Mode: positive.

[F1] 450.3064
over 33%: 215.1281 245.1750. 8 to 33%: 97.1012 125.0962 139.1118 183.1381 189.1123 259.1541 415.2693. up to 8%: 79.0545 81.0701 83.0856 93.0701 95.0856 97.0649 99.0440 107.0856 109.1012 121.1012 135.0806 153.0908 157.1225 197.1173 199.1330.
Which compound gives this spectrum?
C22H44NO8+; most likely C22H40O8 as [M+NH4]+. No structure assigned. Confidence 1.00. Elutes at 561 s.
Annotated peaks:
  81.0701 = C6H9+
  93.0701 = C7H9+
  97.1012 = C7H13+
  121.1012 = C9H13+
  125.0962 = C8H13O+
  139.1118 = C9H15O+
  183.1381 = C11H19O2+
  189.1123 = C9H17O4+
  215.1281 = C11H19O4+
  245.1750 = C13H25O4+
  259.1541 = C13H23O5+
  415.2693 = C22H39O7+ loss of H2O + NH3

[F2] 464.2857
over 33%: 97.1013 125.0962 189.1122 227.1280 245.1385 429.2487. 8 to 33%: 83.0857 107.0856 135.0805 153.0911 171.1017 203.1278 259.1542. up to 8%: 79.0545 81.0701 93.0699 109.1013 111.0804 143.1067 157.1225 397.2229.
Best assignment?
C22H42NO9+; most likely C22H38O9 as [M+NH4]+. No structure assigned. Confidence 1.00. Elutes at 561 s.
Annotated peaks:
  83.0857 = C6H11+
  97.1013 = C7H13+
  107.0856 = C8H11+
  125.0962 = C8H13O+
  135.0805 = C9H11O+
  153.0911 = C9H13O2+
  171.1017 = C9H15O3+
  189.1122 = C9H17O4+
  203.1278 = C10H19O4+
  227.1280 = C12H19O4+
  245.1385 = C12H21O5+
  259.1542 = C13H23O5+
  397.2229 = C21H33O7+ loss of CH9NO2
  429.2487 = C22H37O8+ loss of H2O + NH3
Possible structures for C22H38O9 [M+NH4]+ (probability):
  COC(=O)CCCCCCCC(=O)OCC(O)COC(=O)CCCCCCCC(=O)O (in silico): 0.05
  COC(=O)CCCCCCCC(=O)OC(CO)COC(=O)CCCCCCCC(=O)O (in silico): 0.04
  COC(=O)CCCCCCCC(=O)OCC(CO)OC(=O)CCCCCCCC(=O)O (in silico): 0.04
  other: 0.87

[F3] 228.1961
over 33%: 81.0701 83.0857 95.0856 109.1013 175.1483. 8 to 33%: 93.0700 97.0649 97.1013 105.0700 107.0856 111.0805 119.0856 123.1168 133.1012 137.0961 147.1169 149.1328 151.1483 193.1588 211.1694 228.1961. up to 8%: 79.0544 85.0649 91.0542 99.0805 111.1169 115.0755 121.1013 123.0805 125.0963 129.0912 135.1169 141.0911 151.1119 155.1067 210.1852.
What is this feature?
The ion is C13H26NO2+. Confidence 1.00. Elutes at 563 s.
Annotated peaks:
  79.0544 = C6H7+
  81.0701 = C6H9+
  83.0857 = C6H11+
  85.0649 = C5H9O+
  91.0542 = C7H7+
  93.0700 = C7H9+
  95.0856 = C7H11+
  97.0649 = C6H9O+
  97.1013 = C7H13+
  105.0700 = C8H9+
  107.0856 = C8H11+
  109.1013 = C8H13+
  111.0805 = C7H11O+
  111.1169 = C8H15+
  119.0856 = C9H11+
  121.1013 = C9H13+
  123.0805 = C8H11O+
  123.1168 = C9H15+
  133.1012 = C10H13+ loss of C3H13NO2
  135.1169 = C10H15+ loss of C3H11NO2
  147.1169 = C11H15+ loss of C2H11NO2
  149.1328 = C11H17+ loss of C2H9NO2
  151.1119 = C10H15O+ loss of C3H11NO
  151.1483 = C11H19+ loss of C2H7NO2
  175.1483 = C13H19+ loss of 2 H2O + NH3
  193.1588 = C13H21O+ loss of H2O + NH3
  211.1694 = C13H23O2+ loss of NH3
  228.1961 = C13H26NO2+ precursor

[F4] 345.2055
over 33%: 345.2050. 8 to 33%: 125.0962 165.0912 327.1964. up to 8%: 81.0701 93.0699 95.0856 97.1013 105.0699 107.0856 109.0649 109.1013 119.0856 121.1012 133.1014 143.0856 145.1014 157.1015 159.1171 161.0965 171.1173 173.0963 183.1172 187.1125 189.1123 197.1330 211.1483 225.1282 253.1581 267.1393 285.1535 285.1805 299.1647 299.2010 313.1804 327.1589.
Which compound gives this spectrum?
The ion is C21H29O4+. Confidence 1.00. Elutes at 563 s.
Annotated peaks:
  81.0701 = C6H9+
  93.0699 = C7H9+
  95.0856 = C7H11+
  97.1013 = C7H13+
  105.0699 = C8H9+
  107.0856 = C8H11+
  109.0649 = C7H9O+
  109.1013 = C8H13+
  119.0856 = C9H11+
  121.1012 = C9H13+
  125.0962 = C8H13O+
  133.1014 = C10H13+
  143.0856 = C11H11+
  145.1014 = C11H13+
  157.1015 = C12H13+
  159.1171 = C12H15+
  161.0965 = C11H13O+
  165.0912 = C10H13O2+
  171.1173 = C13H15+
  173.0963 = C12H13O+
  183.1172 = C14H15+
  187.1125 = C13H15O+
  189.1123 = C9H17O4+
  197.1330 = C15H17+
  211.1483 = C16H19+
  225.1282 = C16H17O+
  253.1581 = C18H21O+ loss of C3H8O3
  299.1647 = C19H23O3+ loss of C2H6O
  299.2010 = C20H27O2+ loss of CH2O2
  313.1804 = C20H25O3+ loss of CH4O
  327.1964 = C21H27O3+ loss of H2O
  345.2050 = C21H29O4+ precursor

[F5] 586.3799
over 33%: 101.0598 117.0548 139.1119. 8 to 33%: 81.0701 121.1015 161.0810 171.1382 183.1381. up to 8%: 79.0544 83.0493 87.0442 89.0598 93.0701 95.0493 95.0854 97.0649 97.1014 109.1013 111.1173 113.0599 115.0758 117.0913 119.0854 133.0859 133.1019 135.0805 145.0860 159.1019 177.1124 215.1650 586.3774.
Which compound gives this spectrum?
C27H56NO12+; most likely C27H52O12 as [M+NH4]+. No structure assigned. Confidence 0.96. Elutes at 565 s.
Annotated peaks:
  81.0701 = C6H9+
  87.0442 = C4H7O2+
  89.0598 = C4H9O2+
  93.0701 = C7H9+
  95.0854 = C7H11+
  97.0649 = C6H9O+
  101.0598 = C5H9O2+
  117.0548 = C5H9O3+
  117.0913 = C6H13O2+
  121.1015 = C9H13+
  133.0859 = C6H13O3+
  135.0805 = C9H11O+
  139.1119 = C9H15O+
  145.0860 = C7H13O3+
  161.0810 = C7H13O4+
  171.1382 = C10H19O2+
  177.1124 = C8H17O4+
  183.1381 = C11H19O2+
  586.3774 = C27H56NO12+ precursor

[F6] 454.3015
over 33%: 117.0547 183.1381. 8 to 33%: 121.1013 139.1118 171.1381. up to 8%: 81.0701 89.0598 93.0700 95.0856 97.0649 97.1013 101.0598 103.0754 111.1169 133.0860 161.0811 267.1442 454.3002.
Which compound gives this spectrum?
C21H44NO9+; most likely C21H40O9 as [M+NH4]+. No structure assigned. Confidence 0.97. Elutes at 566 s.
Annotated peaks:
  81.0701 = C6H9+
  101.0598 = C5H9O2+
  117.0547 = C5H9O3+
  121.1013 = C9H13+
  139.1118 = C9H15O+
  161.0811 = C7H13O4+
  171.1381 = C10H19O2+
  183.1381 = C11H19O2+
  267.1442 = C11H23O7+
  454.3002 = C21H44NO9+ precursor
Possible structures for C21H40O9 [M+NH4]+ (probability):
  COC(=O)CCCCCCCCOCCOCCOCCOCCOCC(=O)OC (in silico): 0.15
  other: 0.85

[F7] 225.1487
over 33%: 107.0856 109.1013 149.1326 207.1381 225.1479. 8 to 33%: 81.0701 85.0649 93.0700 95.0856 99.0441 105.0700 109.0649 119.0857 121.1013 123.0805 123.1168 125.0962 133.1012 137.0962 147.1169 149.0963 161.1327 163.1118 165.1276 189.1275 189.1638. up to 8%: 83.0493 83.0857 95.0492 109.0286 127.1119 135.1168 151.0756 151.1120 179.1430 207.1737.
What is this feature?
Level 3: related to the [M+H-H2O]+ ion of 5-(6-Methyl-6-hydroxyheptyl)furan-2(5H)-one, CC(C)(O)CCCCCC1C=CC(=O)O1, with +CH2O (+30.0106 Da). Ion formula C13H21O3+. Treat the relationship as a lead only. Elutes at 569 s.
Annotated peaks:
  81.0701 = C6H9+
  83.0493 = C5H7O+
  83.0857 = C6H11+
  85.0649 = C5H9O+
  93.0700 = C7H9+
  95.0492 = C6H7O+
  95.0856 = C7H11+
  99.0441 = C5H7O2+
  105.0700 = C8H9+
  107.0856 = C8H11+
  109.0649 = C7H9O+
  109.1013 = C8H13+
  119.0857 = C9H11+
  121.1013 = C9H13+
  123.0805 = C8H11O+
  123.1168 = C9H15+
  125.0962 = C8H13O+
  127.1119 = C8H15O+ loss of C5H6O2
  133.1012 = C10H13+ loss of C3H8O3
  135.1168 = C10H15+ loss of C3H6O3
  137.0962 = C9H13O+ loss of C4H8O2
  147.1169 = C11H15+ loss of C2H6O3
  149.0963 = C10H13O+ loss of C3H8O2
  149.1326 = C11H17+ loss of C2H4O3
  151.0756 = C9H11O2+ loss of C4H10O
  151.1120 = C10H15O+ loss of C3H6O2
  163.1118 = C11H15O+ loss of C2H6O2
  165.1276 = C11H17O+ loss of C2H4O2
  179.1430 = C12H19O+ loss of CH2O2
  189.1275 = C13H17O+ loss of 2 H2O
  207.1381 = C13H19O2+ loss of H2O
  225.1479 = C13H21O3+ precursor

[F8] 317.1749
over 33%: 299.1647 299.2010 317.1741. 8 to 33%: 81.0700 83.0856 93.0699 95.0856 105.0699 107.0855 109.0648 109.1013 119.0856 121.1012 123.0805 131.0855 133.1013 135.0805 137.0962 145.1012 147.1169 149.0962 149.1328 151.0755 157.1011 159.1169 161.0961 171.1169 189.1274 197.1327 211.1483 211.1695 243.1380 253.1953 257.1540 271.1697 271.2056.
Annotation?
The ion is C19H25O4+. Confidence 1.00. Elutes at 572 s.
Annotated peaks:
  81.0700 = C6H9+
  83.0856 = C6H11+
  93.0699 = C7H9+
  95.0856 = C7H11+
  105.0699 = C8H9+
  107.0855 = C8H11+
  109.0648 = C7H9O+
  109.1013 = C8H13+
  119.0856 = C9H11+
  121.1012 = C9H13+
  123.0805 = C8H11O+
  131.0855 = C10H11+
  133.1013 = C10H13+
  135.0805 = C9H11O+
  137.0962 = C9H13O+
  145.1012 = C11H13+
  147.1169 = C11H15+
  149.0962 = C10H13O+
  149.1328 = C11H17+
  151.0755 = C9H11O2+
  157.1011 = C12H13+
  159.1169 = C12H15+
  161.0961 = C11H13O+
  171.1169 = C13H15+
  189.1274 = C13H17O+
  197.1327 = C15H17+
  211.1483 = C16H19+
  243.1380 = C16H19O2+ loss of C3H6O2
  257.1540 = C17H21O2+ loss of C2H4O2
  271.1697 = C18H23O2+ loss of CH2O2
  299.1647 = C19H23O3+ loss of H2O
  317.1741 = C19H25O4+ precursor

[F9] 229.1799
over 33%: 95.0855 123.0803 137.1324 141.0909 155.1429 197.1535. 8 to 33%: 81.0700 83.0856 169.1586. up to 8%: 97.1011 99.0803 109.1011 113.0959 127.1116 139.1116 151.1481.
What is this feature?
C13H25O3+; most likely C13H24O3 as [M+H]+. No structure assigned. Confidence 0.99. Elutes at 574 s.
Annotated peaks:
  81.0700 = C6H9+
  83.0856 = C6H11+
  95.0855 = C7H11+
  99.0803 = C6H11O+
  123.0803 = C8H11O+
  127.1116 = C8H15O+
  137.1324 = C10H17+ loss of C3H8O3
  139.1116 = C9H15O+ loss of C4H10O2
  141.0909 = C8H13O2+ loss of C5H12O
  151.1481 = C11H19+ loss of C2H6O3
  155.1429 = C10H19O+ loss of C3H6O2
  169.1586 = C11H21O+ loss of C2H4O2
  197.1535 = C12H21O2+ loss of CH4O

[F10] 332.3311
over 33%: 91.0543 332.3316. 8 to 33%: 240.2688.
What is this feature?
Benzyl-dimethyl-tetradecylammonium, CCCCCCCCCCCCCC[N+](C)(C)Cc1ccccc1 or a close isomer (C23H42N, [M]+). Class: Benzene and substituted derivatives. Confidence 0.99. Elutes at 574 s.
Annotated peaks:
  91.0543 = C7H7+
  240.2688 = C16H34N+ loss of C7H8
  332.3316 = C23H42N+ precursor
Possible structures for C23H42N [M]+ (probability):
  Benzyl-dimethyl-tetradecylammonium, CCCCCCCCCCCCCC[N+](C)(C)Cc1ccccc1: 0.99
  other: 0.01

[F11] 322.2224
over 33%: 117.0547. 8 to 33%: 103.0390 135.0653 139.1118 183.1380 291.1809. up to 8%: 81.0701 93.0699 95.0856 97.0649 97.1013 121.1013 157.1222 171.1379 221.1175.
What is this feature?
C15H32NO6+; most likely C15H28O6 as [M+NH4]+. No structure assigned. Confidence 0.98. Elutes at 574 s.
Annotated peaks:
  81.0701 = C6H9+
  103.0390 = C4H7O3+
  117.0547 = C5H9O3+
  121.1013 = C9H13+
  135.0653 = C5H11O4+
  139.1118 = C9H15O+
  171.1379 = C10H19O2+
  291.1809 = C14H27O6+ loss of CH5N

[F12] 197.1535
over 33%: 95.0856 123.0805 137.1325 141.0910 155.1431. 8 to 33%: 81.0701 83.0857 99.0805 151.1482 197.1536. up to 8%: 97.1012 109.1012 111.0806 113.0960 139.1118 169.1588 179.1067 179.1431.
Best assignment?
The ion is C12H21O2+. Confidence 1.00. Elutes at 575 s.
Annotated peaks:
  81.0701 = C6H9+
  83.0857 = C6H11+
  95.0856 = C7H11+
  99.0805 = C6H11O+ loss of C6H10O
  109.1012 = C8H13+ loss of C4H8O2
  123.0805 = C8H11O+ loss of C4H10O
  137.1325 = C10H17+ loss of C2H4O2
  141.0910 = C8H13O2+ loss of C4H8
  151.1482 = C11H19+ loss of CH2O2
  155.1431 = C10H19O+ loss of C2H2O
  169.1588 = C11H21O+ loss of CO
  197.1536 = C12H21O2+ precursor

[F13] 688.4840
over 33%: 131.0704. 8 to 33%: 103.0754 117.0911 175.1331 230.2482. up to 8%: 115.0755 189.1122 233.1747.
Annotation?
C33H70NO13+; most likely C33H66O13 as [M+NH4]+. No structure assigned. Confidence 0.97. Elutes at 575 s.
Annotated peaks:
  103.0754 = C5H11O2+
  115.0755 = C6H11O2+
  117.0911 = C6H13O2+
  131.0704 = C6H11O3+
  175.1331 = C9H19O3+
  189.1122 = C9H17O4+
  230.2482 = C14H32NO+
Possible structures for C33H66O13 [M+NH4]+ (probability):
  CC(O)COC(C)COC(C)COC(C)COC(C)COC(C)COC(C)COC(C)COC(C)COC(C)COC(C)C(=O)O (in silico): 0.12
  CC(O)COC(C)COC(C)COC(C)COC(C)COC(C)COC(C)COC(C)COC(C)COC(C)COCCC(=O)O: 0.06
  other: 0.82

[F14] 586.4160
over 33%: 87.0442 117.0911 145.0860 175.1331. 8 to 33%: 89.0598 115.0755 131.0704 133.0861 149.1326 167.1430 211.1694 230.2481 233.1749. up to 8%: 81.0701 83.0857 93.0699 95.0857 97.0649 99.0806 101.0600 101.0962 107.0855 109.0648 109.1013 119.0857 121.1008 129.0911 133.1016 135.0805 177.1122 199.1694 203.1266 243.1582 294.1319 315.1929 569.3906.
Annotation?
The ion is C28H60NO11+. Confidence 0.95. Elutes at 576 s.
Annotated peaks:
  81.0701 = C6H9+
  83.0857 = C6H11+
  87.0442 = C4H7O2+
  89.0598 = C4H9O2+
  93.0699 = C7H9+
  97.0649 = C6H9O+
  99.0806 = C6H11O+
  101.0962 = C6H13O+
  107.0855 = C8H11+
  115.0755 = C6H11O2+
  117.0911 = C6H13O2+
  121.1008 = C9H13+
  131.0704 = C6H11O3+
  133.0861 = C6H13O3+
  145.0860 = C7H13O3+
  149.1326 = C11H17+
  167.1430 = C11H19O+
  175.1331 = C9H19O3+
  177.1122 = C8H17O4+
  199.1694 = C12H23O2+
  211.1694 = C13H23O2+
  230.2481 = C14H32NO+
  233.1749 = C12H25O4+

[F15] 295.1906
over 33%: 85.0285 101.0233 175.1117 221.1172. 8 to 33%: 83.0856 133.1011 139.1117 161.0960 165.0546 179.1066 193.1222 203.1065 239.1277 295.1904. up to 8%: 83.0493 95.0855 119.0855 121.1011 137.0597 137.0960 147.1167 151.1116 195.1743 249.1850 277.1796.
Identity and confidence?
C17H27O4+; most likely C17H26O4 as [M+H]+. No structure assigned. Confidence 0.87. Elutes at 577 s.
Annotated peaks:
  83.0856 = C6H11+
  85.0285 = C4H5O2+
  101.0233 = C4H5O3+
  119.0855 = C9H11+
  121.1011 = C9H13+
  133.1011 = C10H13+
  137.0597 = C8H9O2+
  137.0960 = C9H13O+
  139.1117 = C9H15O+
  161.0960 = C11H13O+
  165.0546 = C9H9O3+
  175.1117 = C12H15O+
  179.1066 = C11H15O2+
  193.1222 = C12H17O2+
  195.1743 = C13H23O+
  221.1172 = C13H17O3+ loss of C4H10O
  239.1277 = C13H19O4+ loss of C4H8
  249.1850 = C16H25O2+ loss of CH2O2
  295.1904 = C17H27O4+ precursor

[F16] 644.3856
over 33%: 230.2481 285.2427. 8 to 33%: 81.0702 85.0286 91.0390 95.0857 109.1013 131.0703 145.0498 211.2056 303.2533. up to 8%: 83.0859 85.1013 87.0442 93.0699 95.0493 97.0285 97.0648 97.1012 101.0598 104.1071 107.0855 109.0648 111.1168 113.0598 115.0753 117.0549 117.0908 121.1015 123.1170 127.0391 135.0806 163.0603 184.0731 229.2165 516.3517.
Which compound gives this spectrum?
The ion is C29H58NO14+. Confidence 0.99. Elutes at 578 s.
Annotated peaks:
  81.0702 = C6H9+
  85.0286 = C4H5O2+
  85.1013 = C6H13+
  87.0442 = C4H7O2+
  91.0390 = C3H7O3+
  95.0857 = C7H11+
  97.0285 = C5H5O2+
  97.0648 = C6H9O+
  97.1012 = C7H13+
  101.0598 = C5H9O2+
  109.1013 = C8H13+
  113.0598 = C6H9O2+
  115.0753 = C6H11O2+
  117.0908 = C6H13O2+
  123.1170 = C9H15+
  127.0391 = C6H7O3+
  131.0703 = C6H11O3+
  145.0498 = C6H9O4+
  163.0603 = C6H11O5+
  211.2056 = C14H27O+
  230.2481 = C14H32NO+
  285.2427 = C17H33O3+
  303.2533 = C17H35O4+

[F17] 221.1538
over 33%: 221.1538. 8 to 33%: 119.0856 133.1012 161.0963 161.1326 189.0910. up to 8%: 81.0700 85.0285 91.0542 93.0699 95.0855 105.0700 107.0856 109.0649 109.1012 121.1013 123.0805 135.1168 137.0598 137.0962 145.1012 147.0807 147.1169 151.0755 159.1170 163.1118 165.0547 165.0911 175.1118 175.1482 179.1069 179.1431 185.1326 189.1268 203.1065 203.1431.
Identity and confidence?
The ion is C14H21O2+. Confidence 1.00. Elutes at 578 s.
Annotated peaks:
  81.0700 = C6H9+
  85.0285 = C4H5O2+
  91.0542 = C7H7+
  93.0699 = C7H9+
  95.0855 = C7H11+
  105.0700 = C8H9+
  107.0856 = C8H11+
  109.0649 = C7H9O+
  109.1012 = C8H13+
  119.0856 = C9H11+
  121.1013 = C9H13+
  123.0805 = C8H11O+ loss of C6H10O
  133.1012 = C10H13+ loss of C4H8O2
  135.1168 = C10H15+ loss of C4H6O2
  137.0598 = C8H9O2+ loss of C6H12
  137.0962 = C9H13O+ loss of C5H8O
  145.1012 = C11H13+ loss of C3H8O2
  147.0807 = C10H11O+ loss of C4H10O
  147.1169 = C11H15+ loss of C3H6O2
  151.0755 = C9H11O2+ loss of C5H10
  159.1170 = C12H15+ loss of C2H6O2
  161.0963 = C11H13O+ loss of C3H8O
  161.1326 = C12H17+ loss of C2H4O2
  163.1118 = C11H15O+ loss of C3H6O
  165.0911 = C10H13O2+ loss of C4H8
  175.1118 = C12H15O+ loss of C2H6O
  175.1482 = C13H19+ loss of CH2O2
  179.1069 = C11H15O2+ loss of C3H6
  179.1431 = C12H19O+ loss of C2H2O
  185.1326 = C14H17+ loss of 2 H2O
  189.1268 = C13H17O+ loss of CH4O
  203.1431 = C14H19O+ loss of H2O
  221.1538 = C14H21O2+ precursor

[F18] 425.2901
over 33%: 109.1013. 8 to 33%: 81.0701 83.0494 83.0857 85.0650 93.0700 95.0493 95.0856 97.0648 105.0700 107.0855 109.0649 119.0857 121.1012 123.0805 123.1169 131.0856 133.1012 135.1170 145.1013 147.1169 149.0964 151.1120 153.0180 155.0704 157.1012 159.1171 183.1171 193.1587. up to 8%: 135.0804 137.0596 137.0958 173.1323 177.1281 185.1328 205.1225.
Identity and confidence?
C24H41O6+; most likely C24H40O6 as [M+H]+. No structure assigned. Confidence 0.92. Elutes at 580 s.
Annotated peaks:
  81.0701 = C6H9+
  83.0494 = C5H7O+
  83.0857 = C6H11+
  85.0650 = C5H9O+
  93.0700 = C7H9+
  95.0493 = C6H7O+
  95.0856 = C7H11+
  97.0648 = C6H9O+
  105.0700 = C8H9+
  107.0855 = C8H11+
  109.0649 = C7H9O+
  109.1013 = C8H13+
  119.0857 = C9H11+
  121.1012 = C9H13+
  123.0805 = C8H11O+
  123.1169 = C9H15+
  131.0856 = C10H11+
  133.1012 = C10H13+
  135.0804 = C9H11O+
  135.1170 = C10H15+
  137.0596 = C8H9O2+
  137.0958 = C9H13O+
  145.1013 = C11H13+
  147.1169 = C11H15+
  149.0964 = C10H13O+
  151.1120 = C10H15O+
  153.0180 = C7H5O4+
  155.0704 = C8H11O3+
  157.1012 = C12H13+
  159.1171 = C12H15+
  173.1323 = C13H17+
  177.1281 = C12H17O+
  183.1171 = C14H15+
  185.1328 = C14H17+
  193.1587 = C13H21O+
  205.1225 = C13H17O2+

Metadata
Source given for the study: environmental samples
MS platform: Q Exactive
This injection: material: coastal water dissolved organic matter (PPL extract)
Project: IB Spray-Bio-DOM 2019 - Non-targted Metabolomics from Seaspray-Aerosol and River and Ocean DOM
